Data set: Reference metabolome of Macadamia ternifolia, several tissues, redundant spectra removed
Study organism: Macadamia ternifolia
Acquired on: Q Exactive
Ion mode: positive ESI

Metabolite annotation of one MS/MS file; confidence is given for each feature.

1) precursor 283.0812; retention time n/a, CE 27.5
strong (>30%): 121.029 [C7H5O2+]
medium (5-30%): 81.034 [C5H5O+] 85.029 [C4H5O2+] 95.050 [C6H7O+] 139.039 [C7H7O3+] 227.128 265.071 [C13H13O6+ loss of H2O]
weak (<5%): 53.039 57.034 65.039 67.055 69.034 69.071 79.055 81.071 93.070 95.086 97.029 99.045 107.086 109.029 [C6H5O2+] 111.045 122.032 127.039 135.117 145.102 163.112 256.032
Which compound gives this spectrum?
Ion formula C13H15O7+; adduct and structure open. Confidence 1.00.

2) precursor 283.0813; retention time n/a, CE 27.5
strong (>30%): 121.029 [C7H5O2+]
medium (5-30%): 81.034 [C5H5O+] 85.029 [C4H5O2+] 95.050 [C6H7O+] 139.039 [C7H7O3+]
weak (<5%): 56.966 57.034 65.039 67.055 69.034 [C4H5O+] 69.071 79.055 81.071 83.086 91.055 93.070 95.086 97.029 98.976 107.086 109.029 109.102 111.044 122.032 132.045 177.055 257.106 265.071
Best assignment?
Ion formula C13H15O7+; adduct and structure open. Confidence 1.00.

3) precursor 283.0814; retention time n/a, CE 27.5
strong (>30%): 121.029 [C7H5O2+]
medium (5-30%): 81.034 [C5H5O+] 85.029 [C4H5O2+] 95.050 139.039 [C7H7O3+] 265.071 [C13H13O6+ loss of H2O]
weak (<5%): 53.039 57.035 65.039 [C5H5+] 69.034 [C4H5O+] 79.055 93.070 95.086 97.029 99.045 109.029 [C6H5O2+] 111.044 122.032 127.039 135.117 145.101 163.112 227.128 256.032 283.083 [C13H15O7+ (precursor)]
Best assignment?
Level 3: related to the [M+H-H2O]+ ion of Glucopyranose, 1-O-[(2E)-3-(2-hydroxyphenyl)-1-oxo-2-propen-1-yl]-, O=C(C=Cc1ccccc1O)OC1OC(CO)C(O)C(O)C1O, with -C2H2 (-26.0157 Da). Ion formula C13H15O7+. The scaffold is a hypothesis.

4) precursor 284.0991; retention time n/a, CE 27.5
strong (>30%): 152.057 [C5H6N5O+]
medium (5-30%): 153.041 [C5H5N4O2+]
weak (<5%): 69.034 85.029 97.029 110.035 128.046 135.030
What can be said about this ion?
Likely formula C10H13N5O5 ([M+H]+, ion C10H14N5O5+). Likely class: Purine nucleosides. Confidence 1.00.
Candidates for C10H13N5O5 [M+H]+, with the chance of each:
  0.43 Guanosine, Nc1nc2c(ncn2C2OC(CO)C(O)C2O)c(=O)[nH]1
  0.57 none of these

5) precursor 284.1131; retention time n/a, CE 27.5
strong (>30%): 70.066 [C4H8N+] 112.076 [C6H10NO+]
medium (5-30%): 109.029 [C6H5O2+] 140.071 [C7H10NO2+]
weak (<5%): 81.034 [C5H5O+] 95.050 116.071 158.082 193.122 240.160 284.115 [C13H18NO6+ (precursor)]
What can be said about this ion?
Ion formula C13H18NO6+; adduct and structure open. Likely class: Carboxylic acids and derivatives. Confidence 0.98.

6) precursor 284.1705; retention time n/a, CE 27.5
strong (>30%): 85.029 [C4H5O2+] 87.081 [C5H11O+]
medium (5-30%): 69.034 [C4H5O+] 69.071 [C5H9+] 97.029 [C5H5O2+] 123.045 [C7H7O2+] 127.039 [C6H7O3+] 132.045 145.050 [C6H9O4+] 163.060
weak (<5%): 56.966 57.034 57.071 [C4H9+] 61.029 [C2H5O2+] 73.029 80.050 81.034 [C5H5O+] 91.039 95.049 99.045 109.029 [C6H5O2+] 110.072 121.029 [C7H5O2+] 122.032 125.108 151.013 235.027 256.167
Best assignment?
Likely formula C11H22O7 ([M+NH4]+, ion C11H26NO7+). Likely class: Fatty Acyls. Confidence 0.97.

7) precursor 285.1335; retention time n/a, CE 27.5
strong (>30%): 149.060 [C9H9O2+] 167.071 [C9H11O3+] 181.086 [C10H13O3+] 211.096 [C11H15O4+ loss of C3H6O2]
medium (5-30%): 56.966 81.034 [C5H5O+] 81.070 [C6H9+] 91.055 [C7H7+] 93.071 [C7H9+] 95.050 [C6H7O+] 103.055 [C8H7+] 105.070 [C8H9+] 121.065 [C8H9O+] 123.044 [C7H7O2+] 166.063 [C9H10O3+•]
weak (<5%): 53.039 57.034 67.055 70.066 79.055 [C6H7+] 83.050 97.029 107.049 119.049 132.044 137.060 161.060 193.123
Annotation?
Likely formula C14H20O6 ([M+H]+, ion C14H21O6+). Confidence 0.80.

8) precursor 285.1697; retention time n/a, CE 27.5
strong (>30%): 81.034 [C5H5O+] 193.122 [C12H17O2+ loss of C3H8O3]
medium (5-30%): 55.055 [C4H7+] 57.034 [C3H5O+] 67.055 [C5H7+] 79.055 [C6H7+] 81.071 [C6H9+] 83.086 [C6H11+] 91.055 [C7H7+] 93.070 [C7H9+] 95.050 [C6H7O+] 105.070 [C8H9+] 107.050 [C7H7O+] 111.081 [C7H11O+] 119.086 [C9H11+] 129.070 [C10H9+] 131.086 [C10H11+] 147.117 [C11H15+] 157.101 [C12H13+] 175.112 [C12H15O+] 211.133 [C12H19O3+ loss of C3H6O2] 267.159 [C15H23O4+ loss of H2O]
weak (<5%): 83.050 [C5H7O+] 85.029 121.102 133.102 149.095 285.169 [C15H25O5+ (precursor)]
What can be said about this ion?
Likely formula C15H24O5 ([M+H]+, ion C15H25O5+). Likely class: Fatty Acyls. Confidence 0.72.
Candidates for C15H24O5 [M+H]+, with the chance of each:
  0.11 O=C(CCCCCCCc1ccco1)OCC(O)CO (in silico)
  0.10 CCC=CCC1C(=O)CCC1CC(=O)OCC(O)CO
  0.79 none of these

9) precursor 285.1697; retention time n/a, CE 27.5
strong (>30%): 81.034 [C5H5O+] 193.123 [C12H17O2+ loss of C3H8O3]
medium (5-30%): 55.055 [C4H7+] 57.034 [C3H5O+] 67.055 [C5H7+] 79.055 [C6H7+] 81.071 [C6H9+] 83.050 [C5H7O+] 83.086 [C6H11+] 91.055 [C7H7+] 93.071 [C7H9+] 95.050 [C6H7O+] 105.070 [C8H9+] 107.050 [C7H7O+] 111.081 [C7H11O+] 119.086 [C9H11+] 129.070 [C10H9+] 131.085 [C10H11+] 133.101 [C10H13+] 147.117 [C11H15+] 157.101 [C12H13+] 175.112 [C12H15O+] 211.133 [C12H19O3+ loss of C3H6O2] 225.092 253.086 259.085 267.159 [C15H23O4+ loss of H2O] 285.166
Which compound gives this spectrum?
Likely formula C15H24O5 ([M+H]+, ion C15H25O5+). Confidence 0.71.
Candidates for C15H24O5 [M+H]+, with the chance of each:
  0.11 O=C(CCCCCCCc1ccco1)OCC(O)CO (in silico)
  0.10 CCC=CCC1C(=O)CCC1CC(=O)OCC(O)CO
  0.79 none of these

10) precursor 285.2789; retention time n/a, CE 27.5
strong (>30%): 55.055 [C4H7+] 67.055 [C5H7+] 69.071 [C5H9+] 81.071 [C6H9+] 83.086 [C6H11+] 95.086 [C7H11+] 97.102 [C7H13+] 109.102 [C8H13+] 123.117 [C9H15+] 193.123 211.133
medium (5-30%): 57.034 [C3H5O+] 57.071 [C4H9+] 71.050 [C4H7O+] 71.086 [C5H11+] 79.055 [C6H7+] 81.034 85.029 91.055 93.071 [C7H9+] 95.050 105.070 111.117 [C8H15+] 119.086 121.102 [C9H13+] 137.132 [C10H17+] 147.117 175.112
What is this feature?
Ion formula C18H37O2+; adduct and structure open. Likely class: Fatty Acyls. Confidence 1.00.

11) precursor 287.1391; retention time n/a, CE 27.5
strong (>30%): 69.071 [C5H9+] 140.071 [C7H10NO2+] 148.076 [C9H10NO+] 242.118 [C15H16NO2+ loss of CH3NO] 243.149 [C15H19N2O+ loss of CO2] 270.113 [C16H16NO3+ loss of NH3] 287.139 [C16H19N2O3+ (precursor)]
medium (5-30%): 118.066 [C8H8N+] 120.081 [C8H10N+] 122.060 [C7H8NO+] 146.060 [C9H8NO+] 147.068 214.123 [C14H16NO+ loss of C2H3NO2] 226.124 [C15H16NO+ loss of CH3NO2] 269.129 [C16H17N2O2+ loss of H2O]
weak (<5%): 67.055 81.071 91.055 94.066 [C6H8N+] 119.073 124.076 158.096 164.071 174.055 174.091 186.091 189.116 199.099
Best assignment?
Ion formula C16H19N2O3+; adduct and structure open. Confidence 0.99.

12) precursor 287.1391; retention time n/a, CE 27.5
strong (>30%): 69.071 [C5H9+] 140.071 [C7H10NO2+] 148.076 [C9H10NO+] 242.118 [C15H16NO2+ loss of CH3NO] 243.149 [C15H19N2O+ loss of CO2] 270.113 [C16H16NO3+ loss of NH3] 287.139 [C16H19N2O3+ (precursor)]
medium (5-30%): 67.055 [C5H7+] 69.955 81.071 [C6H9+] 91.055 [C7H7+] 94.066 [C6H8N+] 116.017 118.066 [C8H8N+] 122.061 [C7H8NO+] 146.060 [C9H8NO+] 147.068 162.022 186.092 [C12H12NO+] 188.107 [C12H14NO+ loss of C4H5NO2] 189.115 199.099 [C13H13NO+•] 214.123 [C14H16NO+ loss of C2H3NO2] 226.123 [C15H16NO+ loss of CH3NO2] 269.129 [C16H17N2O2+ loss of H2O]
weak (<5%): 79.055 [C6H7+] 95.050 [C6H7O+] 158.096 [C11H12N+]
What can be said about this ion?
Ion formula C16H19N2O3+; adduct and structure open. Confidence 0.99.

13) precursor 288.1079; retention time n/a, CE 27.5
strong (>30%): 74.061 [C3H8NO+] 116.071 [C5H10NO2+] 144.066 [C6H10NO3+]
medium (5-30%): 56.050 [C3H6N+] 81.034 [C5H5O+] 98.061 [C5H8NO+] 109.029 [C6H5O2+] 120.066 [C4H10NO3+] 270.098 [C12H16NO6+ loss of H2O]
weak (<5%): 53.039 57.034 69.034 70.066 75.064 84.045 [C4H6NO+] 85.029 86.061 97.029 102.055 [C4H8NO2+] 123.045 127.039 139.039 [C7H7O3+] 162.076 182.081 228.086 [C10H14NO5+ loss of C2H4O2] 240.087 246.096 288.107 [C12H18NO7+ (precursor)]
Identity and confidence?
Ion formula C12H18NO7+; adduct and structure open. Likely class: Carboxylic acids and derivatives. Confidence 0.97.

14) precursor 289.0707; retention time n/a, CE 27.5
strong (>30%): 107.050 [C7H7O+] 127.039 [C6H7O3+] 149.023 [C8H5O3+] 153.018 [C7H5O4+] 171.029 [C7H7O5+] 215.070 [C13H11O3+ loss of C2H2O3] 243.065 [C14H11O4+ loss of CH2O2] 257.045 [C14H9O5+ loss of CH4O]
medium (5-30%): 67.019 [C4H3O+] 68.998 [C3HO2+] 85.029 [C4H5O2+] 97.029 [C5H5O2+] 111.044 [C6H7O2+] 121.029 [C7H5O2+] 123.044 [C7H7O2+] 135.044 [C8H7O2+] 139.039 [C7H7O3+] 163.039 [C9H7O3+] 167.034 [C8H7O4+] 173.060 [C11H9O2+] 189.055 [C11H9O3+] 195.029 [C9H7O5+ loss of C6H6O] 197.060 [C13H9O2+ loss of C2H4O4] 201.055 [C12H9O3+ loss of C3H4O3] 229.050 [C13H9O4+ loss of C2H4O2] 271.060 [C15H11O5+ loss of H2O] 289.071 [C15H13O6+ (precursor)]
weak (<5%): 91.055 [C7H7+]
Which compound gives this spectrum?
Ion formula C15H13O6+; adduct and structure open. Likely class: Flavonoids. Confidence 1.00.

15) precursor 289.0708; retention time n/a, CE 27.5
strong (>30%): 107.050 [C7H7O+] 149.023 [C8H5O3+] 153.018 [C7H5O4+] 215.070 [C13H11O3+ loss of C2H2O3] 243.065 [C14H11O4+ loss of CH2O2] 271.060 [C15H11O5+ loss of H2O]
medium (5-30%): 121.029 [C7H5O2+] 127.039 135.044 [C8H7O2+] 163.039 167.034 [C8H7O4+] 169.065 197.060 [C13H9O2+ loss of C2H4O4] 289.071 [C15H13O6+ (precursor)]
weak (<5%): 68.998 81.034 91.055 111.044 114.103 117.034 119.049 123.044 139.039 141.070 145.028 147.044 171.029 195.029 [C9H7O5+ (*C1Oc2cc(O)cc(O)c2C(=O)C1O)]
Best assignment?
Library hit: Dihydrokaempferol; C15H12O6; [M+H]+; O=C1c2c(O)cc(O)cc2OC(c2ccc(O)cc2)C1O. Compound class: Phenylpropanoids and polyketides > Flavonoids.

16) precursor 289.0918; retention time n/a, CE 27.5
strong (>30%): 127.039 [C6H7O3+]
medium (5-30%): 85.029 [C4H5O2+] 121.102 [C9H13+] 139.039 [C7H7O3+]
weak (<5%): 67.055 69.034 70.024 70.066 71.050 79.055 81.034 81.071 84.045 84.081 93.070 [C7H9+] 97.029 97.065 98.976 109.029 114.055 116.986 134.997 137.023 139.112 157.122 159.053 160.061 244.118
Best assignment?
Ion formula C12H17O8+; adduct and structure open. Confidence 1.00.

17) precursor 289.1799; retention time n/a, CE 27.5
strong (>30%): 81.071 [C6H9+] 271.169 [C18H23O2+ loss of H2O]
medium (5-30%): 55.055 [C4H7+] 67.055 [C5H7+] 79.055 [C6H7+] 81.034 83.050 91.055 [C7H7+] 93.070 [C7H9+] 95.086 [C7H11+] 105.070 [C8H9+] 107.050 [C7H7O+] 109.065 [C7H9O+] 117.070 [C9H9+] 119.086 [C9H11+] 121.065 [C8H9O+] 127.039 131.086 [C10H11+] 133.065 [C9H9O+] 133.102 [C10H13+] 147.081 [C10H11O+] 159.081 [C11H11O+] 161.096 [C11H13O+] 163.112 173.096 [C12H13O+] 289.180 [C18H25O3+ (precursor)]
weak (<5%): 69.071 [C5H9+] 179.106
Identity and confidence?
Level 3: related to the [M+H-H2O]+ ion of Prostaglandin A1, CCCCCC(O)C=CC1C=CC(=O)C1CCCCCCC(=O)O, with -C2H6 (-30.0470 Da). That gives C18H25O3+. The link is tentative.

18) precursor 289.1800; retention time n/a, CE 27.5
strong (>30%): 55.055 [C4H7+] 117.070 [C9H9+] 145.065 [C10H9O+] 271.169 [C18H23O2+ loss of H2O]
medium (5-30%): 55.019 [C3H3O+] 67.055 [C5H7+] 69.071 [C5H9+] 79.055 [C6H7+] 81.071 [C6H9+] 83.086 [C6H11+] 91.055 [C7H7+] 93.071 [C7H9+] 97.102 [C7H13+] 105.070 [C8H9+] 107.086 [C8H11+] 115.055 [C9H7+] 119.086 [C9H11+] 125.096 [C8H13O+] 127.039 131.086 [C10H11+] 135.081 [C9H11O+] 143.085 [C11H11+] 157.101 [C12H13+] 189.112 225.164 [C17H21+ loss of CH2O2 + H2O] 243.174 253.159 [C18H21O+ loss of 2 H2O] 289.180 [C18H25O3+ (precursor)]
Annotation?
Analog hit: FA 18:4;O | [M+H]+ | delta -4.0313 | -H4. That gives C18H24O3 ([M+H]+). Probably four fewer hydrogens (two more double bonds or rings); the site is not known. The scaffold is a hypothesis.

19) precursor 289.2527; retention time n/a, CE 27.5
strong (>30%): 67.055 [C5H7+] 81.071 [C6H9+] 93.070 [C7H9+] 95.086 [C7H11+] 107.086 [C8H11+] 109.102 [C8H13+] 121.102 [C9H13+] 127.039 135.117 [C10H15+] 149.133 [C11H17+] 289.253 [C20H33O+ (precursor)]
medium (5-30%): 55.055 [C4H7+] 69.071 [C5H9+] 79.055 [C6H7+] 83.086 [C6H11+] 91.055 [C7H7+] 98.976 105.070 [C8H9+] 119.086 [C9H11+] 123.117 [C9H15+] 133.101 [C10H13+] 147.117 [C11H15+] 163.149 [C12H19+] 177.164 [C13H21+] 219.017 237.028 271.242 [C20H31+ loss of H2O] 279.039
Best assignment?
Ion formula C20H33O+; adduct and structure open. Likely class: Prenol lipids. Confidence 1.00.

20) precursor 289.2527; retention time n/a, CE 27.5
strong (>30%): 67.055 [C5H7+] 69.071 [C5H9+] 81.071 [C6H9+] 93.071 [C7H9+] 95.086 [C7H11+] 107.086 [C8H11+] 109.102 [C8H13+] 121.102 [C9H13+] 135.117 [C10H15+] 149.133 [C11H17+] 289.253 [C20H33O+ (precursor)]
medium (5-30%): 55.055 [C4H7+] 79.055 [C6H7+] 83.086 [C6H11+] 91.055 [C7H7+] 97.102 [C7H13+] 105.070 [C8H9+] 119.086 [C9H11+] 123.117 [C9H15+] 127.039 133.101 [C10H13+] 145.101 [C11H13+] 147.117 [C11H15+] 159.117 [C12H15+] 161.133 [C12H17+] 163.148 [C12H19+] 175.149 [C13H19+] 271.242 [C20H31+ loss of H2O]
Best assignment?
Ion formula C20H33O+; adduct and structure open. Likely class: Prenol lipids. Confidence 1.00.

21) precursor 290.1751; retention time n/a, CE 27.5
strong (>30%): 110.061 [C6H8NO+] 138.055 [C7H8NO2+]
medium (5-30%): 67.055 [C5H7+] 88.076 [C4H10NO+] 111.044 [C6H7O2+] 226.112 242.248 290.176 [C17H24NO3+ (precursor)]
weak (<5%): 55.055 56.050 56.966 57.071 69.071 74.061 79.055 81.071 82.066 93.071 95.086 97.065 107.086 122.082 123.045 135.117 137.060 163.076 244.122 267.138
What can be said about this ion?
Ion formula C17H24NO3+; adduct and structure open. Confidence 1.00.

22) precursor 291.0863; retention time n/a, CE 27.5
strong (>30%): 123.044 [C7H7O2+]
medium (5-30%): 127.039 [C6H7O3+] 139.039 [C7H7O3+] 153.055 [C8H9O3+] 165.055 [C9H9O3+] 169.050 [C8H9O4+] 291.087 [C15H15O6+ (precursor)]
weak (<5%): 67.055 69.071 81.034 81.071 91.055 95.050 95.086 105.034 105.070 119.050 124.048 137.060 147.044 151.039 207.066
Which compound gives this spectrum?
Likely formula C15H14O6 ([M+H]+, ion C15H15O6+). Likely class: Linear 1,3-diarylpropanoids. Confidence 0.98.
Candidates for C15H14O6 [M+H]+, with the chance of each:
  0.46 3-Hydroxyphloretin, O=C(CCc1ccc(O)c(O)c1)c1c(O)cc(O)cc1O
  0.04 Cc1cc(O)c(C(=O)CCc2ccc(O)c(O)c2)c(=O)o1
  0.50 none of these
